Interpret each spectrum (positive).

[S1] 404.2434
81.070:16[C6H9+] 85.028:16[C4H5O2+] 93.070:20[C7H9+] 95.049:29[C6H7O+] 95.085:28[C7H11+] 105.070:19[C8H9+] 107.085:21[C8H11+] 109.065:16[C7H9O+] 109.101:36[C8H13+] 117.070:14[C9H9+] 119.085:14[C9H11+] 121.065:18[C8H9O+] 123.117:13[C9H15+] 135.080:25[C9H11O+] 137.096:17[C9H13O+] 138.091:90[C8H12NO+] 145.102:14[C11H13+] 150.091:18[C9H12NO+] 163.075:44[C10H11O2+] 180.102:35[C10H14NO2+] 191.107:16[C12H15O2+] 316.227:20[C20H30NO2+ (C3H4O3 lost)] 344.222:126[C21H30NO3+ (C2H4O2 lost)] 362.233:124[C21H32NO4+ (C2H2O lost)] 363.139:16 386.229:28 386.272:17 404.242:999[precursor]
Interpretation: C23H34NO5+; most likely C23H33NO5 as [M+H]+. No structure assigned. Eluted at 375 s.

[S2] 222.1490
85.065:37[C5H9O+ (C8H11NO lost)] 117.070:16 119.085:21 135.044:16 135.080:20 138.091:179[C8H12NO+ (C5H8O lost)] 145.101:40[C11H13+ (C2H7NO2 lost)] 150.091:16 162.128:18 177.128:123[C12H17O+ (CH3NO lost)] 187.112:109[C13H15O+ (H2O + NH3 lost)] 190.123:185[C12H16NO+ (CH4O lost)] 204.138:141[C13H18NO+ (H2O lost)] 205.122:715[C13H17O2+ (NH3 lost)] 222.149:999[precursor]
Interpretation: Composition C13H20NO2+; not identified further. Eluted at 406 s.

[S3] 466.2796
84.045:91[C4H6NO+] 93.070:26 102.055:132[C4H8NO2+] 105.070:24 110.060:22 119.086:25 124.076:73[C7H10NO+] 125.060:31 128.071:32 133.101:21 142.086:85[C7H12NO2+] 147.117:23 159.117:24 163.112:21 203.142:21 222.150:44[C13H20NO2+] 234.150:91[C14H20NO2+] 367.227:21 413.236:21 430.260:32 448.270:999[C25H38NO6+ (H2O lost)] 466.281:684[precursor]
Interpretation: Composition C25H40NO7+; not identified further. Eluted at 475 s.

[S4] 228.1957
79.054:60[C6H7+ (C7H19NO2 lost)] 81.070:389[C6H9+ (C7H17NO2 lost)] 83.086:331[C6H11+ (C7H15NO2 lost)] 85.065:72[C5H9O+ (C8H17NO lost)] 93.070:111[C7H9+ (C6H17NO2 lost)] 95.086:999[C7H11+ (C6H15NO2 lost)] 97.065:97[C6H9O+ (C7H17NO lost)] 97.101:316[C7H13+ (C6H13NO2 lost)] 105.070:66[C8H9+ (C5H17NO2 lost)] 107.086:58[C8H11+ (C5H15NO2 lost)] 109.101:649[C8H13+ (C5H13NO2 lost)] 111.080:101[C7H11O+ (C6H15NO lost)] 111.117:55[C8H15+ (C5H11NO2 lost)] 119.085:188[C9H11+ (C4H15NO2 lost)] 123.080:63[C8H11O+ (C5H15NO lost)] 123.117:70[C9H15+ (C4H11NO2 lost)] 133.101:195[C10H13+ (C3H13NO2 lost)] 135.116:69[C10H15+ (C3H11NO2 lost)] 137.097:74 147.117:114[C11H15+ (C2H11NO2 lost)] 149.133:74[C11H17+ (C2H9NO2 lost)] 151.148:114[C11H19+ (C2H7NO2 lost)] 163.940:80 175.148:685[C13H19+ (2 H2O + NH3 lost)] 181.951:70 193.159:301[C13H21O+ (H2O + NH3 lost)] 211.169:84[C13H23O2+ (NH3 lost)] 228.196:136[precursor]
Interpretation: Composition C13H26NO2+; not identified further. Eluted at 487 s.

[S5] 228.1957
79.054:45[C6H7+ (C7H19NO2 lost)] 81.070:392[C6H9+ (C7H17NO2 lost)] 83.086:353[C6H11+ (C7H15NO2 lost)] 85.065:52[C5H9O+ (C8H17NO lost)] 91.054:50[C7H7+ (C6H19NO2 lost)] 93.070:123[C7H9+ (C6H17NO2 lost)] 95.086:999[C7H11+ (C6H15NO2 lost)] 97.065:92[C6H9O+ (C7H17NO lost)] 97.101:261[C7H13+ (C6H13NO2 lost)] 105.070:72[C8H9+ (C5H17NO2 lost)] 107.086:82[C8H11+ (C5H15NO2 lost)] 109.101:620[C8H13+ (C5H13NO2 lost)] 111.080:103[C7H11O+ (C6H15NO lost)] 119.086:171[C9H11+ (C4H15NO2 lost)] 121.101:65[C9H13+ (C4H13NO2 lost)] 123.080:52[C8H11O+ (C5H15NO lost)] 123.117:85[C9H15+ (C4H11NO2 lost)] 133.101:209[C10H13+ (C3H13NO2 lost)] 135.117:68[C10H15+ (C3H11NO2 lost)] 137.096:105 147.117:106[C11H15+ (C2H11NO2 lost)] 149.132:68[C11H17+ (C2H9NO2 lost)] 151.148:104[C11H19+ (C2H7NO2 lost)] 163.940:41 175.148:662[C13H19+ (2 H2O + NH3 lost)] 193.159:299[C13H21O+ (H2O + NH3 lost)] 211.169:94[C13H23O2+ (NH3 lost)] 228.196:102[precursor]
Interpretation: Composition C13H26NO2+; not identified further. Eluted at 498 s.

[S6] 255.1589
83.086:23 95.086:66[C7H11+ (C7H12O4 lost)] 107.086:39 109.101:182[C8H13+ (C6H10O4 lost)] 111.080:27 121.101:22 123.080:30 123.117:25 125.096:44[C8H13O+ (C6H10O3 lost)] 135.081:33 135.117:21 137.096:66[C9H13O+ (C5H10O3 lost)] 139.075:133[C8H11O2+ (C6H12O2 lost)] 149.132:104[C11H17+ (C3H6O4 lost)] 151.148:116[C11H19+ (C3H4O4 lost)] 153.091:29 167.143:91[C11H19O+ (C3H4O3 lost)] 191.143:45[C13H19O+ (CH2O2 + H2O lost)] 193.159:36 195.138:999[C12H19O2+ (C2H4O2 lost)] 255.159:111[precursor]
Interpretation: Composition C14H23O4+; not identified further. Eluted at 512 s.

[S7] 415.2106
81.070:89[C6H9+] 83.086:89[C6H11+] 91.054:92[C7H7+] 93.070:134[C7H9+] 95.086:97[C7H11+] 107.085:125[C8H11+] 109.101:108[C8H13+] 119.086:160[C9H11+] 121.065:86[C8H9O+] 121.101:95[C9H13+] 131.086:103[C10H11+] 133.101:114[C10H13+] 135.080:127[C9H11O+] 145.102:139[C11H13+] 157.102:85[C12H13+] 159.117:84[C12H15+] 171.117:94[C13H15+] 173.132:87[C13H17+] 185.132:89[C14H17+] 211.112:94[C15H15O+] 237.124:101 351.195:96[C23H27O3+ (CH2O2 + H2O lost)] 351.232:126 369.206:162[C23H29O4+ (CH2O2 lost)] 379.229:104 397.200:158[C24H29O5+ (H2O lost)] 397.237:159 415.211:999[precursor]
Interpretation: Composition C24H31O6+; not identified further. Eluted at 528 s.

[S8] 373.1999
81.070:57[C6H9+] 95.086:94[C7H11+] 107.086:94[C8H11+] 109.065:73[C7H9O+] 119.086:93[C9H11+] 121.101:75[C9H13+] 135.081:88[C9H11O+] 143.085:65[C11H11+] 145.101:78[C11H13+] 147.117:65[C11H15+] 149.096:58[C10H13O+] 157.101:78[C12H13+] 159.117:64[C12H15+] 161.096:68[C11H13O+] 171.117:71[C13H15+] 173.096:59[C12H13O+] 183.117:58[C14H15+ (C8H14O5 lost)] 187.148:68[C14H19+ (C8H10O5 lost)] 195.117:61[C15H15+ (C7H14O5 lost)] 199.112:60[C14H15O+ (C8H14O4 lost)] 281.190:67[C20H25O+ (C2H4O4 lost)] 309.185:105[C21H25O2+ (CH2O2 + H2O lost)] 327.161:60 327.197:130 337.178:113 355.153:65 355.190:232[C22H27O4+ (H2O lost)] 373.200:999[precursor]
Interpretation: Composition C22H29O5+; not identified further. Eluted at 534 s.

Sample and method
Source given for the study: environmental samples
Instrument: Q Exactive
Sample metadata: material: dissolved organic matter from seawater (PPL extract); extract: solid phase extraction (PPL), methanol; setting: oxycline; method: C18 reverse phase, Q Exactive, positive ESI
Dataset: Lab ETNP 2017 and 2018
Keywords: DOM, marine metabolomes
MassIVE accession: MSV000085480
